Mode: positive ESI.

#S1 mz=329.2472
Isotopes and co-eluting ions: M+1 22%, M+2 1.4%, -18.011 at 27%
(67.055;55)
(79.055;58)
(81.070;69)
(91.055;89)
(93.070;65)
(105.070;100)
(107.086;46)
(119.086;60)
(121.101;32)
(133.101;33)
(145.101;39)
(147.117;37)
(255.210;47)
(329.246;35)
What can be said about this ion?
Composition C22H33O2+; not identified further. Likely class: Fatty Acyls. Estimated probability 1.00. Eluted at 4.6 min. Energy setting: 60.
Peaks:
- m/z 67.055 C5H7+
- m/z 79.055 C6H7+
- m/z 81.070 C6H9+
- m/z 91.055 C7H7+
- m/z 93.070 C7H9+
- m/z 105.070 C8H9+
- m/z 107.086 C8H11+
- m/z 119.086 C9H11+
- m/z 121.101 C9H13+
- m/z 133.101 C10H13+ loss of C12H20O2
- m/z 145.101 C11H13+ loss of C11H20O2
- m/z 147.117 C11H15+ loss of C11H18O2
- m/z 329.246 precursor

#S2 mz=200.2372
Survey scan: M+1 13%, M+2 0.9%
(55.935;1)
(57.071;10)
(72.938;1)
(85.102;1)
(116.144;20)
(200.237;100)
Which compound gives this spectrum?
Composition C13H30N+; not identified further. Likely class: Organonitrogen compounds. Estimated probability 1.00. Eluted at 4.7 min. Energy setting: 60.
Peaks:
- m/z 57.071 C4H9+ loss of C9H21N
- m/z 85.102 C6H13+ loss of C7H17N
- m/z 116.144 C7H18N+ loss of C6H12
- m/z 200.237 precursor

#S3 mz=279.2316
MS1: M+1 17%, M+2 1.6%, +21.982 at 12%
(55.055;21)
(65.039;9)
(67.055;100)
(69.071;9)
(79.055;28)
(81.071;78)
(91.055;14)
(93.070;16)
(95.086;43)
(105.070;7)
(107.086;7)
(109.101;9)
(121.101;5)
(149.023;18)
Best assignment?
Composition C18H31O2+; not identified further. Likely class: Fatty Acyls. Estimated probability 1.00. Eluted at 4.7 min. Energy setting: 60.
Peaks:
- m/z 55.055 C4H7+
- m/z 65.039 C5H5+
- m/z 67.055 C5H7+
- m/z 69.071 C5H9+
- m/z 79.055 C6H7+
- m/z 81.071 C6H9+ loss of C12H22O2
- m/z 91.055 C7H7+ loss of C11H24O2
- m/z 93.070 C7H9+ loss of C11H22O2
- m/z 95.086 C7H11+ loss of C11H20O2
- m/z 105.070 C8H9+ loss of C10H22O2
- m/z 107.086 C8H11+ loss of C10H20O2
- m/z 109.101 C8H13+ loss of C10H18O2
- m/z 121.101 C9H13+ loss of C9H18O2

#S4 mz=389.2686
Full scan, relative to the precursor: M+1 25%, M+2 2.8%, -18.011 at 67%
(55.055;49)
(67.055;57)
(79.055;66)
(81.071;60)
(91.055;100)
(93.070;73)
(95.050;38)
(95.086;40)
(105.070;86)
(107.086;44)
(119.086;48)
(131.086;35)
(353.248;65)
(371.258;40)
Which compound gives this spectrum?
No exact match. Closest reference: Gitoxigenin, CC12CCC(O)CC1CCC1C2CCC2(C)C(C3=CC(=O)OC3)C(O)CC12O ([M+H-H2O]+ 373.2373), shifted by +16.0313 (+CH4). That gives C24H37O4+. The link is tentative. Eluted at 4.8 min. Energy setting: 60.
Peaks:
- m/z 67.055 C5H7+
- m/z 79.055 C6H7+
- m/z 81.071 C6H9+
- m/z 91.055 C7H7+
- m/z 93.070 C7H9+
- m/z 95.086 C7H11+
- m/z 105.070 C8H9+
- m/z 107.086 C8H11+
- m/z 119.086 C9H11+
- m/z 131.086 C10H11+
- m/z 371.258 C24H35O3+ loss of H2O

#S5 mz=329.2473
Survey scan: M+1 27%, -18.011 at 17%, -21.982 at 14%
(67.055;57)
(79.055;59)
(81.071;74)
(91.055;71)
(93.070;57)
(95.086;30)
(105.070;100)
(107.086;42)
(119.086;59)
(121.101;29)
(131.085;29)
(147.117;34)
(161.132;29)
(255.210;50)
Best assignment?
Composition C22H33O2+; not identified further. Likely class: Fatty Acyls. Estimated probability 1.00. Eluted at 5.0 min. Energy setting: 60.
Peaks:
- m/z 67.055 C5H7+
- m/z 79.055 C6H7+
- m/z 81.071 C6H9+
- m/z 91.055 C7H7+
- m/z 93.070 C7H9+
- m/z 95.086 C7H11+
- m/z 105.070 C8H9+
- m/z 107.086 C8H11+
- m/z 119.086 C9H11+
- m/z 121.101 C9H13+
- m/z 131.085 C10H11+ loss of C12H22O2
- m/z 147.117 C11H15+ loss of C11H18O2

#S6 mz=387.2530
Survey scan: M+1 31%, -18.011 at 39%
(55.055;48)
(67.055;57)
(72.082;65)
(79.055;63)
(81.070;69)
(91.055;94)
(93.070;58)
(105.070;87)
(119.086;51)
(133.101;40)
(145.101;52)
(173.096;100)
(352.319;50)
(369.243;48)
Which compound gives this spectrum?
Composition C24H35O4+; not identified further. Estimated probability 1.00. Eluted at 5.0 min. Energy setting: 60.
Peaks:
- m/z 55.055 C4H7+
- m/z 67.055 C5H7+
- m/z 79.055 C6H7+
- m/z 81.070 C6H9+
- m/z 91.055 C7H7+
- m/z 93.070 C7H9+
- m/z 105.070 C8H9+
- m/z 119.086 C9H11+
- m/z 133.101 C10H13+
- m/z 145.101 C11H13+
- m/z 173.096 C12H13O+
- m/z 369.243 C24H33O3+ loss of H2O

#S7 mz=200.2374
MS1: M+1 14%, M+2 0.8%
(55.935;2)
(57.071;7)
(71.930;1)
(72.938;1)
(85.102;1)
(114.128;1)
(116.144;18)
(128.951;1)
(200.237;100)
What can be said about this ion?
Composition C13H30N+; not identified further. Likely class: Organonitrogen compounds. Estimated probability 1.00. Eluted at 5.1 min. Energy setting: 60.
Peaks:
- m/z 57.071 C4H9+ loss of C9H21N
- m/z 85.102 C6H13+ loss of C7H17N
- m/z 114.128 C7H16N+ loss of C6H14
- m/z 116.144 C7H18N+ loss of C6H12
- m/z 200.237 precursor

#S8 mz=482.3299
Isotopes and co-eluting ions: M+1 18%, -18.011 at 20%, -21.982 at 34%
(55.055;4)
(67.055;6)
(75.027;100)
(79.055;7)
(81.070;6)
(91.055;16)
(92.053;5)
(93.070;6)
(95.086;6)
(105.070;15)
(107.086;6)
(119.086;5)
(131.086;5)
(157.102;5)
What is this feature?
Composition C27H48NO4S+; not identified further. Likely class: Steroids and steroid derivatives. Estimated probability 0.98. Eluted at 5.1 min. Energy setting: 60.
Peaks:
- m/z 55.055 C4H7+
- m/z 67.055 C5H7+
- m/z 75.027 C3H7S+
- m/z 79.055 C6H7+
- m/z 81.070 C6H9+
- m/z 91.055 C7H7+
- m/z 92.053 C3H10NS+
- m/z 93.070 C7H9+
- m/z 95.086 C7H11+
- m/z 105.070 C8H9+
- m/z 107.086 C8H11+
- m/z 119.086 C9H11+
- m/z 131.086 C10H11+
- m/z 157.102 C12H13+

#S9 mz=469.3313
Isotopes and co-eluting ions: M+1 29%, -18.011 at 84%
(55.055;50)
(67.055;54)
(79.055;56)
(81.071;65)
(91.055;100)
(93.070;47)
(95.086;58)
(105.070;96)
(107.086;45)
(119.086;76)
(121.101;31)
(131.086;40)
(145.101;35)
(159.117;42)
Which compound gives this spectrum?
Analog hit: Enoxolone | CC1(C(=O)O)CCC2(C)CCC3(C)C(=C2C1)CC(=O)C1C2(C)CCC(O)C(C)(C)C2CCC13C | [M+H]+ | delta -2.0157 | -H2. So [M+H]+ of C30H44O4. Likely change: two fewer hydrogens (one more ring or double bond). The formula is firmer than the structure. Eluted at 5.1 min. Energy setting: 60.
Peaks:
- m/z 55.055 C4H7+
- m/z 67.055 C5H7+
- m/z 79.055 C6H7+
- m/z 81.071 C6H9+
- m/z 91.055 C7H7+
- m/z 93.070 C7H9+
- m/z 95.086 C7H11+
- m/z 105.070 C8H9+
- m/z 107.086 C8H11+
- m/z 119.086 C9H11+
- m/z 121.101 C9H13+
- m/z 131.086 C10H11+
- m/z 145.101 C11H13+
- m/z 159.117 C12H15+

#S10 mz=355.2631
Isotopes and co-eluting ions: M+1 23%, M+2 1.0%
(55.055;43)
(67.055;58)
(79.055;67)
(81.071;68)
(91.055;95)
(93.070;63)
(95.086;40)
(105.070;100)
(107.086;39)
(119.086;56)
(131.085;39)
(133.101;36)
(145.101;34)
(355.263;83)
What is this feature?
Composition C24H35O2+; not identified further. Likely class: Steroids and steroid derivatives. Estimated probability 0.99. Eluted at 5.1 min. Energy setting: 60.
Peaks:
- m/z 55.055 C4H7+
- m/z 67.055 C5H7+
- m/z 79.055 C6H7+
- m/z 81.071 C6H9+
- m/z 91.055 C7H7+
- m/z 93.070 C7H9+
- m/z 95.086 C7H11+
- m/z 105.070 C8H9+
- m/z 107.086 C8H11+
- m/z 119.086 C9H11+
- m/z 131.085 C10H11+
- m/z 133.101 C10H13+
- m/z 145.101 C11H13+
- m/z 355.263 precursor

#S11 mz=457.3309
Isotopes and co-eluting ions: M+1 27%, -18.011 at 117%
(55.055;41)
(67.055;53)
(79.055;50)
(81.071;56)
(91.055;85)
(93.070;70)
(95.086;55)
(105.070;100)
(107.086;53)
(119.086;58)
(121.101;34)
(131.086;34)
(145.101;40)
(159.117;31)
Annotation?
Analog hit: Zizyberanalic acid | C=C(C)C1CCC2(C(=O)O)CCC3(C)C(CCC4C5(C)C(C=O)C(O)C(C)(C)C5CCC43C)C12 | [M+H]+ | delta -14.0157 | -CH2. So [M+H]+ of C29H44O4. Most simply one CH2 fewer (demethylated form or lower homolog), position undetermined. Treat the relationship as a lead only. Eluted at 5.1 min. Energy setting: 60.
Peaks:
- m/z 55.055 C4H7+
- m/z 67.055 C5H7+
- m/z 79.055 C6H7+
- m/z 81.071 C6H9+
- m/z 91.055 C7H7+
- m/z 93.070 C7H9+
- m/z 95.086 C7H11+
- m/z 105.070 C8H9+
- m/z 107.086 C8H11+
- m/z 119.086 C9H11+
- m/z 121.101 C9H13+
- m/z 131.086 C10H11+
- m/z 145.101 C11H13+
- m/z 159.117 C12H15+

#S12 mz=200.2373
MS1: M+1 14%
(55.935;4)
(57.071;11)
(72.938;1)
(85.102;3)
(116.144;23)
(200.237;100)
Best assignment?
Composition C13H30N+; not identified further. Likely class: Organonitrogen compounds. Estimated probability 1.00. Eluted at 5.2 min. Energy setting: 60.
Peaks:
- m/z 57.071 C4H9+ loss of C9H21N
- m/z 85.102 C6H13+ loss of C7H17N
- m/z 116.144 C7H18N+ loss of C6H12
- m/z 200.237 precursor

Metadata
Organism: Rattus norvegicus
MS platform: Thermo Q Exactive Orbitrap
Sample: time: 2 weeks; health: CCl4-induced liver fibrosis; material: feces; dose: 100 mg/kg body weight; concentration: 100 mg/kg (body weight)
Dataset: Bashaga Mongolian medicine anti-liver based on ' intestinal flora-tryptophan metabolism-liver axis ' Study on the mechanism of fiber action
